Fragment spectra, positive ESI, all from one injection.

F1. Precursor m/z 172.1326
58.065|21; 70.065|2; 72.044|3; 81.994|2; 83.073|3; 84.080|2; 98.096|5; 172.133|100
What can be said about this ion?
Composition C9H18NO2+; not identified further. It comes off at 348 s. Energy setting: 35.
Fragment ions: m/z 58.065 C3H8N+; m/z 70.065 C4H8N+; m/z 72.044 C3H6NO+; m/z 84.080 C5H10N+ (C4H8O2 lost); m/z 98.096 C6H12N+ (C3H6O2 lost); m/z 172.133 C9H18NO2+ (precursor)

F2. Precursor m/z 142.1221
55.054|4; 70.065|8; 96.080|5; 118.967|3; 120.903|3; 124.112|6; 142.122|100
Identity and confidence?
Composition C8H16NO+; not identified further. It comes off at 348 s. Energy setting: 35.
Fragment ions: m/z 55.054 C4H7+ (C4H9NO lost); m/z 70.065 C4H8N+ (C4H8O lost); m/z 96.080 C6H10N+ (C2H6O lost); m/z 124.112 C8H14N+ (H2O lost); m/z 142.122 C8H16NO+ (precursor)

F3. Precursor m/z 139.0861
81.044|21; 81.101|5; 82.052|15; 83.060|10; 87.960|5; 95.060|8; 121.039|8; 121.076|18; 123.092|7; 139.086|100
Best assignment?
Likely formula C7H10N2O ([M+H]+, ion C7H11N2O+). It comes off at 349 s. Energy setting: 35.
Fragment ions: m/z 81.044 C4H5N2+ (C3H6O lost); m/z 83.060 C4H7N2+ (C3H4O lost); m/z 95.060 C5H7N2+ (C2H4O lost); m/z 121.076 C7H9N2+ (H2O lost); m/z 139.086 C7H11N2O+ (precursor)

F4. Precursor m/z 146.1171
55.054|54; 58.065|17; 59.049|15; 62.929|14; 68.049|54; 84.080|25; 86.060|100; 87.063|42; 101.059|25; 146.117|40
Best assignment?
Composition C7H16NO2+; not identified further. It comes off at 350 s. Energy setting: 35.
Fragment ions: m/z 55.054 C4H7+ (C3H9NO2 lost); m/z 58.065 C3H8N+ (C4H8O2 lost); m/z 59.049 C3H7O+ (C4H9NO lost); m/z 68.049 C4H6N+ (C3H10O2 lost); m/z 84.080 C5H10N+ (C2H6O2 lost); m/z 86.060 C4H8NO+ (C3H8O lost); m/z 101.059 C5H9O2+ (C2H7N lost); m/z 146.117 C7H16NO2+ (precursor)

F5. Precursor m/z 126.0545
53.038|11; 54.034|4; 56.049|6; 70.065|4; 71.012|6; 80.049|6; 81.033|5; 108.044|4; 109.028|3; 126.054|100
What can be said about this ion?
Likely formula C6H7NO2 ([M+H]+, ion C6H8NO2+). It comes off at 350 s. Energy setting: 35.
Fragment ions: m/z 53.038 C4H5+ (C2H3NO2 lost); m/z 54.034 C3H4N+ (C3H4O2 lost); m/z 56.049 C3H6N+ (C3H2O2 lost); m/z 70.065 C4H8N+ (C2O2 lost); m/z 71.012 C3H3O2+ (C3H5N lost); m/z 80.049 C5H6N+ (CH2O2 lost); m/z 81.033 C5H5O+ (CH3NO lost); m/z 108.044 C6H6NO+ (H2O lost); m/z 109.028 C6H5O2+ (NH3 lost); m/z 126.054 C6H8NO2+ (precursor)
Chance of each structure for C6H7NO2 [M+H]+: 2-methyl-4H-1,4-oxazepin-5-one, CC1=CNC(=O)C=CO1 (6%); Cc1occc(=O)c1N (in silico) (4%); Cc1c(N)occc1=O (in silico) (3%); other (87%)

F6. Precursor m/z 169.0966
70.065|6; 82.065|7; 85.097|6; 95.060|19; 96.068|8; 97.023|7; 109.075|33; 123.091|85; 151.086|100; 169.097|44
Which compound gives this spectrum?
Likely formula C8H12N2O2 ([M+H]+, ion C8H13N2O2+). It comes off at 352 s. Energy setting: 35.
Fragment ions: m/z 70.065 C4H8N+ (C4H5NO2 lost); m/z 82.065 C5H8N+ (C3H5NO2 lost); m/z 95.060 C5H7N2+ (C3H6O2 lost); m/z 109.075 C6H9N2+ (C2H4O2 lost); m/z 123.091 C7H11N2+ (CH2O2 lost); m/z 151.086 C8H11N2O+ (H2O lost); m/z 169.097 C8H13N2O2+ (precursor)
Chance of each structure for C8H12N2O2 [M+H]+: 4-(1-methylimidazol-4-yl)butanoic acid, Cn1cnc(CCCC(=O)O)c1 (17%); 4-(1-methylimidazol-2-yl)butanoic acid, Cn1ccnc1CCCC(=O)O (9%); other (74%)

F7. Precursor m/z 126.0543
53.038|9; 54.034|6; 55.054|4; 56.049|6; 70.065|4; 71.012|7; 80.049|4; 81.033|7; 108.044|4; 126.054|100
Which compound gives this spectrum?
Likely formula C6H7NO2 ([M+H]+, ion C6H8NO2+). It comes off at 353 s. Energy setting: 35.
Fragment ions: m/z 53.038 C4H5+ (C2H3NO2 lost); m/z 54.034 C3H4N+ (C3H4O2 lost); m/z 55.054 C4H7+ (C2HNO2 lost); m/z 56.049 C3H6N+ (C3H2O2 lost); m/z 70.065 C4H8N+ (C2O2 lost); m/z 71.012 C3H3O2+ (C3H5N lost); m/z 80.049 C5H6N+ (CH2O2 lost); m/z 81.033 C5H5O+ (CH3NO lost); m/z 108.044 C6H6NO+ (H2O lost); m/z 126.054 C6H8NO2+ (precursor)
Chance of each structure for C6H7NO2 [M+H]+: 2-methyl-4H-1,4-oxazepin-5-one, CC1=CNC(=O)C=CO1 (6%); Cc1occc(=O)c1N (in silico) (4%); Cc1c(N)occc1=O (in silico) (3%); other (87%)

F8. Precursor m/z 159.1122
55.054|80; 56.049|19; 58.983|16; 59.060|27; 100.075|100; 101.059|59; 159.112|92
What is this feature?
Likely formula C7H14N2O2 ([M+H]+, ion C7H15N2O2+). It comes off at 354 s. Energy setting: 35.
Fragment ions: m/z 55.054 C4H7+; m/z 56.049 C3H6N+; m/z 59.060 C2H7N2+; m/z 100.075 C5H10NO+ (C2H5NO lost); m/z 101.059 C5H9O2+ (C2H6N2 lost); m/z 159.112 C7H15N2O2+ (precursor)
Chance of each structure for C7H14N2O2 [M+H]+: 5-(1-aminoethylideneamino)pentanoic acid, CC(N)=NCCCCC(=O)O (41%); other (59%)

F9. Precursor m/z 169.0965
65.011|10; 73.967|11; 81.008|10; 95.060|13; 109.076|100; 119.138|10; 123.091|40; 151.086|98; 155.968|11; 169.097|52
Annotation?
Likely formula C8H12N2O2 ([M+H]+, ion C8H13N2O2+). It comes off at 355 s. Energy setting: 35.
Fragment ions: m/z 81.008 C3HN2O+ (C5H12O lost); m/z 95.060 C5H7N2+ (C3H6O2 lost); m/z 109.076 C6H9N2+ (C2H4O2 lost); m/z 123.091 C7H11N2+ (CH2O2 lost); m/z 151.086 C8H11N2O+ (H2O lost); m/z 169.097 C8H13N2O2+ (precursor)
Chance of each structure for C8H12N2O2 [M+H]+: 4-(1-methylimidazol-4-yl)butanoic acid, Cn1cnc(CCCC(=O)O)c1 (16%); 4-(1-methylimidazol-2-yl)butanoic acid, Cn1ccnc1CCCC(=O)O (9%); other (75%)

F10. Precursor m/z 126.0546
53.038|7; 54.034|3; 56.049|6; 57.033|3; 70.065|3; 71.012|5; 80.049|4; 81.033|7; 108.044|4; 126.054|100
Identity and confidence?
Likely formula C6H7NO2 ([M+H]+, ion C6H8NO2+). It comes off at 356 s. Energy setting: 35.
Fragment ions: m/z 53.038 C4H5+ (C2H3NO2 lost); m/z 54.034 C3H4N+ (C3H4O2 lost); m/z 56.049 C3H6N+ (C3H2O2 lost); m/z 57.033 C3H5O+ (C3H3NO lost); m/z 70.065 C4H8N+ (C2O2 lost); m/z 71.012 C3H3O2+ (C3H5N lost); m/z 80.049 C5H6N+ (CH2O2 lost); m/z 81.033 C5H5O+ (CH3NO lost); m/z 108.044 C6H6NO+ (H2O lost); m/z 126.054 C6H8NO2+ (precursor)
Chance of each structure for C6H7NO2 [M+H]+: 2-methyl-4H-1,4-oxazepin-5-one, CC1=CNC(=O)C=CO1 (6%); Cc1occc(=O)c1N (in silico) (4%); Cc1c(N)occc1=O (in silico) (3%); other (87%)

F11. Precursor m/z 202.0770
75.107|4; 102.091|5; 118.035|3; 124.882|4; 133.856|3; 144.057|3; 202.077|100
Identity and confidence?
Unknown. It comes off at 358 s. Energy setting: 35.

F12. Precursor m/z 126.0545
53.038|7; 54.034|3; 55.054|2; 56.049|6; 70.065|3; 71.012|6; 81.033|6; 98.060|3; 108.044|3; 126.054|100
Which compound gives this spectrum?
Likely formula C6H7NO2 ([M+H]+, ion C6H8NO2+). It comes off at 359 s. Energy setting: 35.
Fragment ions: m/z 53.038 C4H5+ (C2H3NO2 lost); m/z 54.034 C3H4N+ (C3H4O2 lost); m/z 55.054 C4H7+ (C2HNO2 lost); m/z 56.049 C3H6N+ (C3H2O2 lost); m/z 70.065 C4H8N+ (C2O2 lost); m/z 71.012 C3H3O2+ (C3H5N lost); m/z 81.033 C5H5O+ (CH3NO lost); m/z 98.060 C5H8NO+ (CO lost); m/z 108.044 C6H6NO+ (H2O lost); m/z 126.054 C6H8NO2+ (precursor)
Chance of each structure for C6H7NO2 [M+H]+: 2-methyl-4H-1,4-oxazepin-5-one, CC1=CNC(=O)C=CO1 (6%); Cc1occc(=O)c1N (in silico) (4%); Cc1c(N)occc1=O (in silico) (3%); other (87%)

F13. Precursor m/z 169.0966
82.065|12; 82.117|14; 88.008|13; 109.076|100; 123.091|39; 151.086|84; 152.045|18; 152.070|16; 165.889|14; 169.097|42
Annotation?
Likely formula C8H12N2O2 ([M+H]+, ion C8H13N2O2+). Class: Azoles. It comes off at 360 s. Energy setting: 35.
Fragment ions: m/z 82.065 C5H8N+ (C3H5NO2 lost); m/z 109.076 C6H9N2+ (C2H4O2 lost); m/z 123.091 C7H11N2+ (CH2O2 lost); m/z 151.086 C8H11N2O+ (H2O lost); m/z 152.070 C8H10NO2+ (NH3 lost); m/z 169.097 C8H13N2O2+ (precursor)

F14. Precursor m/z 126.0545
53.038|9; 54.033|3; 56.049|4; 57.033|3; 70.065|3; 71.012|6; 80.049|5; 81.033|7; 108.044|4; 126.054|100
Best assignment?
Likely formula C6H7NO2 ([M+H]+, ion C6H8NO2+). It comes off at 362 s. Energy setting: 35.
Fragment ions: m/z 53.038 C4H5+ (C2H3NO2 lost); m/z 54.033 C3H4N+ (C3H4O2 lost); m/z 56.049 C3H6N+ (C3H2O2 lost); m/z 57.033 C3H5O+ (C3H3NO lost); m/z 70.065 C4H8N+ (C2O2 lost); m/z 71.012 C3H3O2+ (C3H5N lost); m/z 80.049 C5H6N+ (CH2O2 lost); m/z 81.033 C5H5O+ (CH3NO lost); m/z 108.044 C6H6NO+ (H2O lost); m/z 126.054 C6H8NO2+ (precursor)
Chance of each structure for C6H7NO2 [M+H]+: 2-methyl-4H-1,4-oxazepin-5-one, CC1=CNC(=O)C=CO1 (6%); Cc1occc(=O)c1N (in silico) (4%); Cc1c(N)occc1=O (in silico) (3%); other (87%)

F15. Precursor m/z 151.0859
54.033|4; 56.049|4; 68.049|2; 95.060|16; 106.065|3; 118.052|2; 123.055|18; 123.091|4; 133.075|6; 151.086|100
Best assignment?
Likely formula C8H10N2O ([M+H]+, ion C8H11N2O+). It comes off at 364 s. Energy setting: 35.
Fragment ions: m/z 54.033 C3H4N+ (C5H7NO lost); m/z 56.049 C3H6N+ (C5H5NO lost); m/z 68.049 C4H6N+ (C4H5NO lost); m/z 95.060 C5H7N2+ (C3H4O lost); m/z 106.065 C7H8N+ (CH3NO lost); m/z 118.052 C7H6N2+•; m/z 123.055 C6H7N2O+ (C2H4 lost); m/z 123.091 C7H11N2+ (CO lost); m/z 133.075 C8H9N2+ (H2O lost); m/z 151.086 C8H11N2O+ (precursor)
Chance of each structure for C8H10N2O [M+H]+: 7,8-Dihydro-3-methylpyrrolo[1,2-a]pyrimidin-2(6H)-one, Cc1cn2c(nc1=O)CCC2 (13%); other (87%)

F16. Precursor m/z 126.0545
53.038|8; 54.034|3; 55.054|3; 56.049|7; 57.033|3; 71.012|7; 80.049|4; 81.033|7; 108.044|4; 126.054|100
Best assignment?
Likely formula C6H7NO2 ([M+H]+, ion C6H8NO2+). It comes off at 365 s. Energy setting: 35.
Fragment ions: m/z 53.038 C4H5+ (C2H3NO2 lost); m/z 54.034 C3H4N+ (C3H4O2 lost); m/z 55.054 C4H7+ (C2HNO2 lost); m/z 56.049 C3H6N+ (C3H2O2 lost); m/z 57.033 C3H5O+ (C3H3NO lost); m/z 71.012 C3H3O2+ (C3H5N lost); m/z 80.049 C5H6N+ (CH2O2 lost); m/z 81.033 C5H5O+ (CH3NO lost); m/z 108.044 C6H6NO+ (H2O lost); m/z 126.054 C6H8NO2+ (precursor)
Chance of each structure for C6H7NO2 [M+H]+: 2-methyl-4H-1,4-oxazepin-5-one, CC1=CNC(=O)C=CO1 (6%); Cc1occc(=O)c1N (in silico) (4%); Cc1c(N)occc1=O (in silico) (3%); other (87%)

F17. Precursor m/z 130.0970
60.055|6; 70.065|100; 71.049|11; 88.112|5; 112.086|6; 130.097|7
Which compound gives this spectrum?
Likely formula C5H11N3O ([M+H]+, ion C5H12N3O+). It comes off at 366 s. Energy setting: 35.
Fragment ions: m/z 70.065 C4H8N+ (CH4N2O lost); m/z 71.049 C4H7O+ (CH5N3 lost); m/z 112.086 C5H10N3+ (H2O lost); m/z 130.097 C5H12N3O+ (precursor)
Chance of each structure for C5H11N3O [M+H]+: 4-guanidinobutanal, N=C(N)NCCCC=O (30%); 2-hydroxypyrrolidine-1-carboximidamide, N=C(N)N1CCCC1O (15%); other (55%)

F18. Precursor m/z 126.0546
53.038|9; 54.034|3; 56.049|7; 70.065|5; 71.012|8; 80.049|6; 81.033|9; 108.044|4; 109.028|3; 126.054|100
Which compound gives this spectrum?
Likely formula C6H7NO2 ([M+H]+, ion C6H8NO2+). It comes off at 368 s. Energy setting: 35.
Fragment ions: m/z 53.038 C4H5+ (C2H3NO2 lost); m/z 54.034 C3H4N+ (C3H4O2 lost); m/z 56.049 C3H6N+ (C3H2O2 lost); m/z 70.065 C4H8N+ (C2O2 lost); m/z 71.012 C3H3O2+ (C3H5N lost); m/z 80.049 C5H6N+ (CH2O2 lost); m/z 81.033 C5H5O+ (CH3NO lost); m/z 108.044 C6H6NO+ (H2O lost); m/z 109.028 C6H5O2+ (NH3 lost); m/z 126.054 C6H8NO2+ (precursor)
Chance of each structure for C6H7NO2 [M+H]+: 2-methyl-4H-1,4-oxazepin-5-one, CC1=CNC(=O)C=CO1 (6%); Cc1occc(=O)c1N (in silico) (4%); Cc1c(N)occc1=O (in silico) (3%); other (87%)

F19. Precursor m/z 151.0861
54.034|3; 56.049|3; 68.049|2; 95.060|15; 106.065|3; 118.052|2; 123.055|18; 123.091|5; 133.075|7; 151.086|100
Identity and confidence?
Likely formula C8H10N2O ([M+H]+, ion C8H11N2O+). It comes off at 370 s. Energy setting: 35.
Fragment ions: m/z 54.034 C3H4N+ (C5H7NO lost); m/z 56.049 C3H6N+ (C5H5NO lost); m/z 68.049 C4H6N+ (C4H5NO lost); m/z 95.060 C5H7N2+ (C3H4O lost); m/z 106.065 C7H8N+ (CH3NO lost); m/z 118.052 C7H6N2+•; m/z 123.055 C6H7N2O+ (C2H4 lost); m/z 123.091 C7H11N2+ (CO lost); m/z 133.075 C8H9N2+ (H2O lost); m/z 151.086 C8H11N2O+ (precursor)
Chance of each structure for C8H10N2O [M+H]+: 7,8-Dihydro-3-methylpyrrolo[1,2-a]pyrimidin-2(6H)-one, Cc1cn2c(nc1=O)CCC2 (13%); other (87%)

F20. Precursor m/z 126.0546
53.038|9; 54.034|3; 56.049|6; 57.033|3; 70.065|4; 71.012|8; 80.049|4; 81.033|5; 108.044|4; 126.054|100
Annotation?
Likely formula C6H7NO2 ([M+H]+, ion C6H8NO2+). It comes off at 371 s. Energy setting: 35.
Fragment ions: m/z 53.038 C4H5+ (C2H3NO2 lost); m/z 54.034 C3H4N+ (C3H4O2 lost); m/z 56.049 C3H6N+ (C3H2O2 lost); m/z 57.033 C3H5O+ (C3H3NO lost); m/z 70.065 C4H8N+ (C2O2 lost); m/z 71.012 C3H3O2+ (C3H5N lost); m/z 80.049 C5H6N+ (CH2O2 lost); m/z 81.033 C5H5O+ (CH3NO lost); m/z 108.044 C6H6NO+ (H2O lost); m/z 126.054 C6H8NO2+ (precursor)
Chance of each structure for C6H7NO2 [M+H]+: 2-methyl-4H-1,4-oxazepin-5-one, CC1=CNC(=O)C=CO1 (6%); Cc1occc(=O)c1N (in silico) (4%); Cc1c(N)occc1=O (in silico) (3%); other (87%)

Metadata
Organism or sample type: Homo sapiens
MS platform: Obitrap ID-X Tribrid
Decomposition stage: Skeletonised
Clinical group: deceased body donor
Time: 219 days post-mortem
Method: HILIC, positive ESI, metabolomics
Material: tibial bone
Study: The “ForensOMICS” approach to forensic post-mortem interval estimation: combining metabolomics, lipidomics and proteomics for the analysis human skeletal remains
